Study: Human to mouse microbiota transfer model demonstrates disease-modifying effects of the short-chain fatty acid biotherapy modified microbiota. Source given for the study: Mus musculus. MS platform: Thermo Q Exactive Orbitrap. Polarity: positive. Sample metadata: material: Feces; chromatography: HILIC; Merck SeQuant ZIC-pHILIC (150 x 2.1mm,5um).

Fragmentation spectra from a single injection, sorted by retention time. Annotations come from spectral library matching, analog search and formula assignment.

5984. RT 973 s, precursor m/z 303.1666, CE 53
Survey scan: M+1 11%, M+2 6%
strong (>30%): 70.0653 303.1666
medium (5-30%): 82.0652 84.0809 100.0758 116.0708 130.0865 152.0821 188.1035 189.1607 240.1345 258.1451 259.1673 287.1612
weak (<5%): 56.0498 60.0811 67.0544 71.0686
C12H23N4O5+; most likely C12H22N4O5 as [M+H]+. No structure assigned.
Peaks:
  56.0498 = C3H6N+
  60.0811 = C3H10N+
  67.0544 = C5H7+
  70.0653 = C4H8N+
  82.0652 = C5H8N+
  84.0809 = C5H10N+
  100.0758 = C5H10NO+
  116.0708 = C5H10NO2+
  130.0865 = C6H12NO2+
  152.0821 = C7H10N3O+
  188.1035 = C7H14N3O3+
  189.1607 = C9H21N2O2+
  240.1345 = C11H18N3O3+
  258.1451 = C11H20N3O4+
  303.1666 = C12H23N4O5+ precursor

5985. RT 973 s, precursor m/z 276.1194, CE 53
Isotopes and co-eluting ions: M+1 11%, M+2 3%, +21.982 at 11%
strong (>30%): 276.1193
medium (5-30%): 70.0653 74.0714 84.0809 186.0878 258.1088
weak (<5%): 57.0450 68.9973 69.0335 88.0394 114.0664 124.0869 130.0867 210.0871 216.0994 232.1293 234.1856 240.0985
Ion formula C10H18N3O6+; adduct and structure open.
Peaks:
  57.0450 = C2H5N2+
  68.9973 = C3HO2+
  69.0335 = C4H5O+
  70.0653 = C4H8N+
  84.0809 = C5H10N+
  88.0394 = C3H6NO2+
  114.0664 = C4H8N3O+
  124.0869 = C6H10N3+
  130.0867 = C6H12NO2+
  186.0878 = C7H12N3O3+
  210.0871 = C9H12N3O3+
  232.1293 = C9H18N3O4+
  240.0985 = C10H14N3O4+
  258.1088 = C10H16N3O5+
  276.1193 = C10H18N3O6+ precursor

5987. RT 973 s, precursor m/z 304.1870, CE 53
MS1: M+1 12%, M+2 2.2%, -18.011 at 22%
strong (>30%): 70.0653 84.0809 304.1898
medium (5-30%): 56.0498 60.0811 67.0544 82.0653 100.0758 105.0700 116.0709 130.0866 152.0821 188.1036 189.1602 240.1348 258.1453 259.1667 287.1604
Unknown.

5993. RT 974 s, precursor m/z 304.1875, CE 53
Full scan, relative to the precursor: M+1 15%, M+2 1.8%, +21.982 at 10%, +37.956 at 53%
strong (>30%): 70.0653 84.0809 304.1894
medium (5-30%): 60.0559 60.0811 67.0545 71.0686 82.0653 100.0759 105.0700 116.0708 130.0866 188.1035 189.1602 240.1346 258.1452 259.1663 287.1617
No annotation.

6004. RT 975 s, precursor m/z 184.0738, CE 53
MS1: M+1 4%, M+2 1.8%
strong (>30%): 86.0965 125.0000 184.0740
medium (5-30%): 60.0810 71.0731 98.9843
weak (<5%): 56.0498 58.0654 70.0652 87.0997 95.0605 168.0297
Ion formula C5H15NO4P+; adduct and structure open.
Peaks:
  56.0498 = C3H6N+
  58.0654 = C3H8N+
  60.0810 = C3H10N+
  70.0652 = C4H8N+
  86.0965 = C5H12N+
  98.9843 = H4O4P+
  125.0000 = C2H6O4P+
  184.0740 = C5H15NO4P+ precursor

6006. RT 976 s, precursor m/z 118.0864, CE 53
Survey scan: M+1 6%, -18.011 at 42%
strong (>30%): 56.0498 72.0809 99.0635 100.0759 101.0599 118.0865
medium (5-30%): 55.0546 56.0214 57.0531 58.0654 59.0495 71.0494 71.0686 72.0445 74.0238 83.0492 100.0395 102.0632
Ion formula C5H12NO2+; adduct and structure open.
Peaks:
  55.0546 = C4H7+
  56.0498 = C3H6N+
  58.0654 = C3H8N+
  59.0495 = C3H7O+
  71.0494 = C4H7O+
  72.0445 = C3H6NO+
  72.0809 = C4H10N+
  74.0238 = C2H4NO2+
  83.0492 = C5H7O+
  100.0759 = C5H10NO+
  101.0599 = C5H9O2+
  118.0865 = C5H12NO2+ precursor

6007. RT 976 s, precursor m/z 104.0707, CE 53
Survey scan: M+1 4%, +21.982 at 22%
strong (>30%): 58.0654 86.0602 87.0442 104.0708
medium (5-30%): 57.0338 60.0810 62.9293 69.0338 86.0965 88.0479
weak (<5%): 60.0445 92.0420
C4H10NO2+; most likely C4H9NO2 as [M+H]+. No structure assigned.
Possible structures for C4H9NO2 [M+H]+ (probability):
  gamma-Aminobutyric acid, NCCCC(=O)O, p=0.36
  other, p=0.64
Peaks:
  57.0338 = C3H5O+
  58.0654 = C3H8N+
  60.0445 = C2H6NO+
  60.0810 = C3H10N+
  69.0338 = C4H5O+
  86.0602 = C4H8NO+
  87.0442 = C4H7O2+
  104.0708 = C4H10NO2+ precursor

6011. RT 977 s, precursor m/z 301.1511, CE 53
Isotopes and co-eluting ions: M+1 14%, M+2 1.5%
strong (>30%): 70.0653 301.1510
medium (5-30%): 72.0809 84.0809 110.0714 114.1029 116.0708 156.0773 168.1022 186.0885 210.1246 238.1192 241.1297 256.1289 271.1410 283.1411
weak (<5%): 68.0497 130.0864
C12H21N4O5+; most likely C12H20N4O5 as [M+H]+. No structure assigned.
Peaks:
  68.0497 = C4H6N+
  70.0653 = C4H8N+
  72.0809 = C4H10N+
  84.0809 = C5H10N+
  110.0714 = C5H8N3+
  114.1029 = C5H12N3+
  116.0708 = C5H10NO2+
  130.0864 = C6H12NO2+
  156.0773 = C6H10N3O2+
  168.1022 = C9H14NO2+
  186.0885 = C7H12N3O3+
  210.1246 = C10H16N3O2+
  238.1192 = C11H16N3O3+
  241.1297 = C10H17N4O3+
  256.1289 = C11H18N3O4+
  271.1410 = C11H19N4O4+
  283.1411 = C12H19N4O4+
  301.1510 = C12H21N4O5+ precursor

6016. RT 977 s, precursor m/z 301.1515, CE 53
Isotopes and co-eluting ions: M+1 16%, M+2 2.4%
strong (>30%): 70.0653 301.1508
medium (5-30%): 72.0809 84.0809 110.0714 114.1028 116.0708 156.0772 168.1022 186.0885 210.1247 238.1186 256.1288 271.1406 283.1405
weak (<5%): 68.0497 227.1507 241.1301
C12H21N4O5+; most likely C12H20N4O5 as [M+H]+. No structure assigned.
Peaks:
  68.0497 = C4H6N+
  70.0653 = C4H8N+
  72.0809 = C4H10N+
  84.0809 = C5H10N+
  110.0714 = C5H8N3+
  114.1028 = C5H12N3+
  116.0708 = C5H10NO2+
  156.0772 = C6H10N3O2+
  168.1022 = C9H14NO2+
  186.0885 = C7H12N3O3+
  210.1247 = C10H16N3O2+
  227.1507 = C10H19N4O2+
  238.1186 = C11H16N3O3+
  241.1301 = C10H17N4O3+
  256.1288 = C11H18N3O4+
  271.1406 = C11H19N4O4+
  283.1405 = C12H19N4O4+
  301.1508 = C12H21N4O5+ precursor

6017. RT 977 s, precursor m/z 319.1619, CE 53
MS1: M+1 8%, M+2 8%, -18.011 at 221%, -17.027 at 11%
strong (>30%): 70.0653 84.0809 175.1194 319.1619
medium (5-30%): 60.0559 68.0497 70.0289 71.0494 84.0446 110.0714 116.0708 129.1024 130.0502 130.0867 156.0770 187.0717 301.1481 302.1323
C12H23N4O6+; most likely C12H22N4O6 as [M+H]+. No structure assigned.
Peaks:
  68.0497 = C4H6N+
  70.0289 = C3H4NO+
  70.0653 = C4H8N+
  71.0494 = C4H7O+
  84.0446 = C4H6NO+
  84.0809 = C5H10N+
  110.0714 = C5H8N3+
  116.0708 = C5H10NO2+
  129.1024 = C6H13N2O+
  130.0502 = C5H8NO3+
  130.0867 = C6H12NO2+
  156.0770 = C6H10N3O2+
  175.1194 = C6H15N4O2+
  187.0717 = C7H11N2O4+
  319.1619 = C12H23N4O6+ precursor

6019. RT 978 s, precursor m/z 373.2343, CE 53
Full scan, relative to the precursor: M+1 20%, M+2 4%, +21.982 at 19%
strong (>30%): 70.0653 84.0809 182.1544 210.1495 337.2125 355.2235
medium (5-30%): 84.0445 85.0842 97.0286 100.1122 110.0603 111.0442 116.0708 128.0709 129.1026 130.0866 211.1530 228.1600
C18H33N2O6+; most likely C18H32N2O6 as [M+H]+. No structure assigned.
Possible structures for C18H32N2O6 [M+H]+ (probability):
  O=C(O)CCCCC(=O)NCCCCCCNC(=O)CCCCC(=O)O, p=0.26
  other, p=0.74
Peaks:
  70.0653 = C4H8N+
  84.0445 = C4H6NO+
  84.0809 = C5H10N+
  97.0286 = C5H5O2+
  100.1122 = C6H14N+
  110.0603 = C6H8NO+
  111.0442 = C6H7O2+
  116.0708 = C5H10NO2+
  128.0709 = C6H10NO2+
  129.1026 = C6H13N2O+
  130.0866 = C6H12NO2+
  182.1544 = C11H20NO+
  210.1495 = C12H20NO2+
  228.1600 = C12H22NO3+
  337.2125 = C18H29N2O4+
  355.2235 = C18H31N2O5+

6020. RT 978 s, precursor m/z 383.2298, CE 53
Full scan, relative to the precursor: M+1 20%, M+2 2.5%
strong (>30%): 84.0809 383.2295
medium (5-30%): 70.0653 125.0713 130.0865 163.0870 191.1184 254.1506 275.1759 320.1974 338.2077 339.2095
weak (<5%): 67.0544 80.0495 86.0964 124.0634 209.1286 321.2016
C18H31N4O5+; most likely C18H30N4O5 as [M+H]+. No structure assigned.
Peaks:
  67.0544 = C5H7+
  70.0653 = C4H8N+
  80.0495 = C5H6N+
  84.0809 = C5H10N+
  86.0964 = C5H12N+
  125.0713 = C6H9N2O+
  130.0865 = C6H12NO2+
  163.0870 = C9H11N2O+
  191.1184 = C11H15N2O+
  209.1286 = C11H17N2O2+
  254.1506 = C12H20N3O3+
  275.1759 = C16H23N2O2+
  320.1974 = C17H26N3O3+
  338.2077 = C17H28N3O4+
  383.2295 = C18H31N4O5+ precursor

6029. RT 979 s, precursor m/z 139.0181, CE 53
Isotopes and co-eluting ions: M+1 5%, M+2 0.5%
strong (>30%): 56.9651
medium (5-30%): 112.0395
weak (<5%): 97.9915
Not annotated.

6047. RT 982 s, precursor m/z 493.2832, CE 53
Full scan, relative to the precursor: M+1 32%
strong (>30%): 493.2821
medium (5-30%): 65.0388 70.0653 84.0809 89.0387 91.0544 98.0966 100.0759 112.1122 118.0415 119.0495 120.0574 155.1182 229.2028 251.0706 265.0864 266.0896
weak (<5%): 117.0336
C28H37N4O4+; most likely C28H36N4O4 as [M+H]+. No structure assigned.
Possible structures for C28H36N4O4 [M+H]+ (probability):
  O=C1C2c3cc(ccc3OC2c2ccc(O)cc2)C2CC(O)=NCCCN1CCCCNCCCN2, p=0.10
  O=C1CC2NCCCNCCCCN(CCCN1)C(=O)C=Cc1ccc(O)c(c1)Oc1ccc2cc1, p=0.04
  other, p=0.86
Peaks:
  65.0388 = C5H5+
  70.0653 = C4H8N+
  84.0809 = C5H10N+
  89.0387 = C7H5+
  91.0544 = C7H7+
  98.0966 = C6H12N+
  100.0759 = C5H10NO+
  112.1122 = C7H14N+
  117.0336 = C8H5O+
  118.0415 = C8H6O+•
  119.0495 = C8H7O+
  120.0574 = C8H8O+•
  155.1182 = C8H15N2O+
  229.2028 = C11H25N4O+
  251.0706 = C16H11O3+
  265.0864 = C17H13O3+
  493.2821 = C28H37N4O4+ precursor

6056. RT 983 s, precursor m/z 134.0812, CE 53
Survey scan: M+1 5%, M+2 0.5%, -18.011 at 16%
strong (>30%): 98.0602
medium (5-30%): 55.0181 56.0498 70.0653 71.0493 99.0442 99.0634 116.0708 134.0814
C5H12NO3+; most likely C5H11NO3 as [M+H]+. No structure assigned. Likely class: Carboxylic acids and derivatives.
Possible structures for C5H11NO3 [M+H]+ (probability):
  5-amino-4-hydroxypentanoic acid, NCC(O)CCC(=O)O, p=0.09
  4-amino-5-hydroxypentanoic acid, NC(CO)CCC(=O)O, p=0.05
  other, p=0.86
Peaks:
  55.0181 = C3H3O+
  56.0498 = C3H6N+
  70.0653 = C4H8N+
  71.0493 = C4H7O+
  98.0602 = C5H8NO+
  99.0442 = C5H7O2+
  116.0708 = C5H10NO2+
  134.0814 = C5H12NO3+ precursor

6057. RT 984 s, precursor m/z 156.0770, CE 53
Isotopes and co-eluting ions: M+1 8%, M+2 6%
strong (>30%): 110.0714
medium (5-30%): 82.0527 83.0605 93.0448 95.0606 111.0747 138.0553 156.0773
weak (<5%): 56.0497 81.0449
Putatively histidine (C6H9N3O2, [M+H]+): NC(Cc1cnc[nH]1)C(=O)O.
Peaks:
  56.0497 = C3H6N+
  81.0449 = C4H5N2+ (piece *Cc1cnc[nH]1)
  83.0605 = C4H7N2+ (piece *Cc1cnc[nH]1)
  93.0448 = C5H5N2+
  95.0606 = C5H7N2+
  110.0714 = C5H8N3+ histidine immonium
  156.0773 = C6H10N3O2+ precursor

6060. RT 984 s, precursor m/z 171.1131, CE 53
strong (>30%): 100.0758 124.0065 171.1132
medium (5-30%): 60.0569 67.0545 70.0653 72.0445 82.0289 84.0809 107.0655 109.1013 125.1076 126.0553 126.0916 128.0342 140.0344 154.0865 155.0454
Ion formula C8H15N2O2+; adduct and structure open.
Peaks:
  67.0545 = C5H7+
  70.0653 = C4H8N+
  72.0445 = C3H6NO+
  82.0289 = C4H4NO+
  84.0809 = C5H10N+
  100.0758 = C5H10NO+
  125.1076 = C7H13N2+
  126.0553 = C6H8NO2+
  126.0916 = C7H12NO+
  154.0865 = C8H12NO2+
  171.1132 = C8H15N2O2+ precursor

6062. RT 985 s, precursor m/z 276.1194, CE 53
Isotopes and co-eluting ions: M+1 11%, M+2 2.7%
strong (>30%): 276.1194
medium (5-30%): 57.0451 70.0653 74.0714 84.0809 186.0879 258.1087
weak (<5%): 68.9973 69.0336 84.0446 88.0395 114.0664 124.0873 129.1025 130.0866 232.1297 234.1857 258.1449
Ion formula C10H18N3O6+; adduct and structure open.
Peaks:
  57.0451 = C2H5N2+
  68.9973 = C3HO2+
  69.0336 = C4H5O+
  70.0653 = C4H8N+
  84.0446 = C4H6NO+
  84.0809 = C5H10N+
  88.0395 = C3H6NO2+
  114.0664 = C4H8N3O+
  124.0873 = C6H10N3+
  129.1025 = C6H13N2O+
  130.0866 = C6H12NO2+
  186.0879 = C7H12N3O3+
  232.1297 = C9H18N3O4+
  258.1087 = C10H16N3O5+
  276.1194 = C10H18N3O6+ precursor

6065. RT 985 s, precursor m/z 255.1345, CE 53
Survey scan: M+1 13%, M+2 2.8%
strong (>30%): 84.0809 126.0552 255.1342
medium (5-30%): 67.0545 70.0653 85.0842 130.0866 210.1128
Ion formula C12H19N2O4+; adduct and structure open.
Peaks:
  67.0545 = C5H7+
  70.0653 = C4H8N+
  84.0809 = C5H10N+
  126.0552 = C6H8NO2+
  130.0866 = C6H12NO2+
  210.1128 = C11H16NO3+
  255.1342 = C12H19N2O4+ precursor

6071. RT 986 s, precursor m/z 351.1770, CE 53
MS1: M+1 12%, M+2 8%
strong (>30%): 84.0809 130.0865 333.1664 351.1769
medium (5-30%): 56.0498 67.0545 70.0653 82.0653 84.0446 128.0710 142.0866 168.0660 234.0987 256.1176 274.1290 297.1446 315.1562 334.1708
C14H27N2O8+; most likely C14H26N2O8 as [M+H]+. No structure assigned.
Peaks:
  56.0498 = C3H6N+
  67.0545 = C5H7+
  70.0653 = C4H8N+
  82.0653 = C5H8N+
  84.0446 = C4H6NO+
  84.0809 = C5H10N+
  128.0710 = C6H10NO2+
  130.0865 = C6H12NO2+
  142.0866 = C7H12NO2+
  168.0660 = C8H10NO3+
  256.1176 = C12H18NO5+
  274.1290 = C12H20NO6+
  297.1446 = C14H21N2O5+
  315.1562 = C14H23N2O6+
  333.1664 = C14H25N2O7+
  351.1769 = C14H27N2O8+ precursor
